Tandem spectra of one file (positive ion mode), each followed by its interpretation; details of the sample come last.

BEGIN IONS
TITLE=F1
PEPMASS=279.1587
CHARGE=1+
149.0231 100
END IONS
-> C16H23O4+; most likely C16H22O4 as [M+H]+. No structure assigned. Class: Benzene and substituted derivatives. Estimated probability 0.93. Eluted at 3452 s.
Ranked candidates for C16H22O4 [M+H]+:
- Diisobutyl phthalate, CC(C)COC(=O)c1ccccc1C(=O)OCC(C)C 0.30
- Dibutyl phthalate, CCCCOC(=O)c1ccccc1C(=O)OCCCC 0.05
- Octyl hydrogen phthalate, CCCCCCCCOC(=O)c1ccccc1C(=O)O 0.04
- none of these 0.61
Peaks:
- 149.0231 C8H5O3+

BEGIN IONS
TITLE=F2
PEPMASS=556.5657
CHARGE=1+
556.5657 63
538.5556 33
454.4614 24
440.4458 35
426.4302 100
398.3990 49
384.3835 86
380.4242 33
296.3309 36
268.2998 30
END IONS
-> C35H74NO3+; most likely C35H73NO3 as [M+H]+. No structure assigned. Estimated probability 0.81. Eluted at 3323 s.
Peaks:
- 556.5657 precursor
- 538.5556 C35H72NO2+ (loss of H2O)
- 454.4614 C29H60NO2+
- 440.4458 C28H58NO2+
- 426.4302 C27H56NO2+
- 398.3990 C25H52NO2+
- 384.3835 C24H50NO2+
- 380.4242 C26H54N+
- 296.3309 C20H42N+
- 268.2998 C18H38N+

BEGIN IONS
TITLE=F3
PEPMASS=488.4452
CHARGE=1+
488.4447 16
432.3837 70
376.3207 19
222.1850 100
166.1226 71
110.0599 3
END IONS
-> C32H58NO2+; most likely C32H57NO2 as [M+H]+. No structure assigned. Class: Benzene and substituted derivatives. Estimated probability 0.99. Eluted at 3454 s.
Ranked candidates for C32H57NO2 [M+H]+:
- CCCCCCCCCCCCCCCCCC(=O)Nc1cc(C(C)(C)C)cc(C(C)(C)C)c1O (in silico) 0.15
- N-(3,5-ditert-butyl-4-hydroxyphenyl)octadecanamide, CCCCCCCCCCCCCCCCCC(=O)Nc1cc(C(C)(C)C)c(O)c(C(C)(C)C)c1 0.09
- none of these 0.76
Peaks:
- 488.4447 precursor
- 432.3837 C28H50NO2+ (loss of C4H8)
- 376.3207 C24H42NO2+
- 222.1850 C14H24NO+
- 166.1226 C10H16NO+

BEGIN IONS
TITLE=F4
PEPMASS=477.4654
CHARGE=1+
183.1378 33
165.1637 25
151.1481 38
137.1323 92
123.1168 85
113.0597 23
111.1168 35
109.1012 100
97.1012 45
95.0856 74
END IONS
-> Composition C32H61O2+; not identified further. Estimated probability 0.95. Eluted at 3454 s.
Peaks:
- 183.1378 C11H19O2+
- 165.1637 C12H21+
- 151.1481 C11H19+
- 137.1323 C10H17+
- 123.1168 C9H15+
- 113.0597 C6H9O2+
- 111.1168 C8H15+
- 109.1012 C8H13+
- 97.1012 C7H13+
- 95.0856 C7H11+

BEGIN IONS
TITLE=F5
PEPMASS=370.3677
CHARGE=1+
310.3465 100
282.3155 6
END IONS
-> Composition C23H48NO2+; not identified further. Class: Fatty Acyls. Estimated probability 1.00. Eluted at 3262 s.
Peaks:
- 310.3465 C21H44N+ (loss of C2H4O2)
- 282.3155 C19H40N+ (loss of C4H8O2)

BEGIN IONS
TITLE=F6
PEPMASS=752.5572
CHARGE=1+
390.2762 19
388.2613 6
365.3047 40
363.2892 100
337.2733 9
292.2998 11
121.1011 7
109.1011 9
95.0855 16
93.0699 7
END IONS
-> Composition C43H79NO7P+; not identified further. Class: Glycerophospholipids. Estimated probability 0.98. Eluted at 3451 s.
Peaks:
- 365.3047 C23H41O3+
- 363.2892 C23H39O3+
- 337.2733 C21H37O3+
- 292.2998 C20H38N+
- 121.1011 C9H13+
- 109.1011 C8H13+
- 95.0855 C7H11+
- 93.0699 C7H9+

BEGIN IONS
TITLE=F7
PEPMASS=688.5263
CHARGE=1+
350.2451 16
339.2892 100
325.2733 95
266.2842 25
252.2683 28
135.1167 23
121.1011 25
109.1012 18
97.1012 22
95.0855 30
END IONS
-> C38H75NO7P+; most likely C38H74NO7P as [M+H]+. No structure assigned. Class: Glycerophospholipids. Estimated probability 0.97. Eluted at 3426 s.
Peaks:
- 350.2451 C17H37NO4P+
- 339.2892 C21H39O3+
- 325.2733 C20H37O3+
- 266.2842 C18H36N+
- 252.2683 C17H34N+
- 135.1167 C10H15+
- 121.1011 C9H13+
- 109.1012 C8H13+
- 97.1012 C7H13+
- 95.0855 C7H11+

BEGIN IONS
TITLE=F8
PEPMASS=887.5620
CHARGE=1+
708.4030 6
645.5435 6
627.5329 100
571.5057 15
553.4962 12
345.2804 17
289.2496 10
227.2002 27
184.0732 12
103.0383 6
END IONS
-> C47H84O13P+; most likely C47H83O13P as [M+H]+. No structure assigned. Class: Glycerophospholipids. Estimated probability 0.92. Eluted at 2972 s.
Peaks:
- 645.5435 C41H73O5+
- 627.5329 C41H71O4+
- 571.5057 C38H67O3+
- 553.4962 C38H65O2+
- 345.2804 C23H37O2+
- 227.2002 C14H27O2+
- 184.0732 C9H12O4+•
- 103.0383 C4H7O3+

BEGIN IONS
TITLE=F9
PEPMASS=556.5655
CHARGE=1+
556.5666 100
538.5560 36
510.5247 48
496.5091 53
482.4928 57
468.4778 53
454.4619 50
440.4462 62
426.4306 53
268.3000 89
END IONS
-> C35H74NO3+; most likely C35H73NO3 as [M+H]+. No structure assigned. Estimated probability 0.83. Eluted at 3260 s.
Peaks:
- 556.5666 precursor
- 538.5560 C35H72NO2+ (loss of H2O)
- 510.5247 C33H68NO2+ (loss of C2H6O)
- 496.5091 C32H66NO2+ (loss of C3H8O)
- 482.4928 C31H64NO2+ (loss of C4H10O)
- 468.4778 C30H62NO2+ (loss of C5H12O)
- 454.4619 C29H60NO2+
- 440.4462 C28H58NO2+
- 426.4306 C27H56NO2+
- 268.3000 C18H38N+

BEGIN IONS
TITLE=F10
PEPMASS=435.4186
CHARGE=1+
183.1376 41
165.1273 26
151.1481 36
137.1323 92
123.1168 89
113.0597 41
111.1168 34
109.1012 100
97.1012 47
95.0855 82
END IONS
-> Composition C29H55O2+; not identified further. Estimated probability 0.93. Eluted at 3180 s.
Peaks:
- 183.1376 C11H19O2+
- 165.1273 C11H17O+
- 151.1481 C11H19+
- 137.1323 C10H17+
- 123.1168 C9H15+
- 113.0597 C6H9O2+
- 111.1168 C8H15+
- 109.1012 C8H13+
- 97.1012 C7H13+
- 95.0855 C7H11+

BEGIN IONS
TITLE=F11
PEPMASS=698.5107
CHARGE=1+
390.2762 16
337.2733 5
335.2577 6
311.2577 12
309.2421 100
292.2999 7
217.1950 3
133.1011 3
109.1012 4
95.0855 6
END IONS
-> Composition C39H73NO7P+; not identified further. Class: Glycerophospholipids. Estimated probability 1.00. Eluted at 3284 s.
Peaks:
- 390.2762 C20H41NO4P+
- 337.2733 C21H37O3+
- 335.2577 C21H35O3+
- 311.2577 C19H35O3+
- 309.2421 C19H33O3+
- 292.2999 C20H38N+
- 109.1012 C8H13+
- 95.0855 C7H11+

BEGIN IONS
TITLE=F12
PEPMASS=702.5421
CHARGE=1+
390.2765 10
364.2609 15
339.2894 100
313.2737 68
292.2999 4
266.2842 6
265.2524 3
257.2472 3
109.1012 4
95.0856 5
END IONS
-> Composition C39H77NO7P+; not identified further. Class: Glycerophospholipids. Estimated probability 0.99. Eluted at 3489 s.
Peaks:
- 390.2765 C20H41NO4P+
- 339.2894 C21H39O3+
- 313.2737 C19H37O3+
- 266.2842 C18H36N+
- 95.0856 C7H11+

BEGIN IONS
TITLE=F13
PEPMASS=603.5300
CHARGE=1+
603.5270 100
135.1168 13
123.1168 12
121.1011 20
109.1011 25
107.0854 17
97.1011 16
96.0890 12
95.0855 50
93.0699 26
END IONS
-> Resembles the [M+H-H2O]+ spectrum of DG 34:1 (m/z 577.5190); the precursor differs by +C2H2. Ion formula C39H71O4+. The scaffold is a hypothesis. Eluted at 2948 s.
Peaks:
- 135.1168 C10H15+
- 123.1168 C9H15+
- 121.1011 C9H13+
- 109.1011 C8H13+
- 107.0854 C8H11+
- 97.1011 C7H13+
- 95.0855 C7H11+
- 93.0699 C7H9+

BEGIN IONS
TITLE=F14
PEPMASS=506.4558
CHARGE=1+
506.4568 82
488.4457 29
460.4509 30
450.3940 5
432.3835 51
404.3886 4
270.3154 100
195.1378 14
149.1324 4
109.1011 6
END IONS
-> C32H60NO3+; most likely C32H59NO3 as [M+H]+. No structure assigned. Estimated probability 0.99. Eluted at 3124 s.
Peaks:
- 506.4568 precursor
- 488.4457 C32H58NO2+ (loss of H2O)
- 460.4509 C31H58NO+ (loss of CH2O2)
- 450.3940 C28H52NO3+ (loss of C4H8)
- 432.3835 C28H50NO2+ (loss of C4H10O)
- 404.3886 C27H50NO+
- 270.3154 C18H40N+
- 195.1378 C12H19O2+
- 149.1324 C11H17+
- 109.1011 C8H13+

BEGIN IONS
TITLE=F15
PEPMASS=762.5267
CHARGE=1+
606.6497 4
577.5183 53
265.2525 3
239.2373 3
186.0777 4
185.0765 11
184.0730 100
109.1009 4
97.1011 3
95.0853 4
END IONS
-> Lipid: PS 34:1 (C40H76NO10P, [M+H]+). Eluted at 3043 s.
Peaks:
- 577.5183 C37H69O4+
- 95.0853 C7H11+

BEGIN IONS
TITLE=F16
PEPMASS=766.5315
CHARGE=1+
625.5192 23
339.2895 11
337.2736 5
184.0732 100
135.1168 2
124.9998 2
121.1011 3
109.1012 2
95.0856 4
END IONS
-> Composition C43H77NO8P+; not identified further. Class: Glycerophospholipids. Estimated probability 1.00. Eluted at 3297 s.
Peaks:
- 625.5192 C41H69O4+
- 339.2895 C21H39O3+
- 337.2736 C21H37O3+
- 184.0732 C5H15NO4P+

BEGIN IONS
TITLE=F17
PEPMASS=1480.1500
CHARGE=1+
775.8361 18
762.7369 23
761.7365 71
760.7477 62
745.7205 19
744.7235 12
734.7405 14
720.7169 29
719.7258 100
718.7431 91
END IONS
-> Not annotated. Eluted at 3352 s.

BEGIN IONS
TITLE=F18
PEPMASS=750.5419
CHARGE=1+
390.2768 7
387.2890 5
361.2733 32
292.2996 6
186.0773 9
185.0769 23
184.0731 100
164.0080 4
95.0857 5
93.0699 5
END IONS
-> Composition C43H77NO7P+; not identified further. Class: Glycerophospholipids. Estimated probability 0.96. Eluted at 3448 s.
Peaks:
- 387.2890 C25H39O3+
- 361.2733 C23H37O3+
- 292.2996 C20H38N+
- 184.0731 C5H15NO4P+
- 95.0857 C7H11+
- 93.0699 C7H9+

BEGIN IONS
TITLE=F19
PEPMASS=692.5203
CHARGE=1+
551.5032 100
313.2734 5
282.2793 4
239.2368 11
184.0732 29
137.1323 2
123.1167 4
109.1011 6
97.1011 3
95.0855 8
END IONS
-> Composition C37H75NO8P+; not identified further. Class: Glycerophospholipids. Estimated probability 1.00. Eluted at 3383 s.
Peaks:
- 551.5032 C35H67O4+
- 313.2734 C19H37O3+
- 282.2793 C18H36NO+
- 239.2368 C16H31O+
- 184.0732 C5H15NO4P+
- 123.1167 C9H15+
- 109.1011 C8H13+
- 95.0855 C7H11+

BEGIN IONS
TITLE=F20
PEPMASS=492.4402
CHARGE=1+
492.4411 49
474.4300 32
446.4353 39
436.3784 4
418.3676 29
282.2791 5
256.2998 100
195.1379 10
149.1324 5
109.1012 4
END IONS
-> Composition C31H58NO3+; not identified further. Estimated probability 0.90. Eluted at 2960 s.
Ranked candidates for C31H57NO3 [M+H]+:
- CC(C)(C)NCCCC(C)(O)C1CCC2(C)C1C(O)CC1C3(C)CCC(O)C(C)(C)C3CCC12C 0.11
- none of these 0.89
Peaks:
- 492.4411 precursor
- 474.4300 C31H56NO2+ (loss of H2O)
- 446.4353 C30H56NO+ (loss of CH2O2)
- 418.3676 C27H48NO2+ (loss of C4H10O)
- 282.2791 C18H36NO+
- 256.2998 C17H38N+
- 195.1379 C12H19O2+
- 149.1324 C11H17+
- 109.1012 C8H13+

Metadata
Organism or sample type: Homo sapiens
MS platform: LTQ Orbitrap Velos
Material: primary human airway epithelial cells
Method: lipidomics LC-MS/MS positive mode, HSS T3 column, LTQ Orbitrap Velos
Time: 36 h
Treatment: mock infection
Data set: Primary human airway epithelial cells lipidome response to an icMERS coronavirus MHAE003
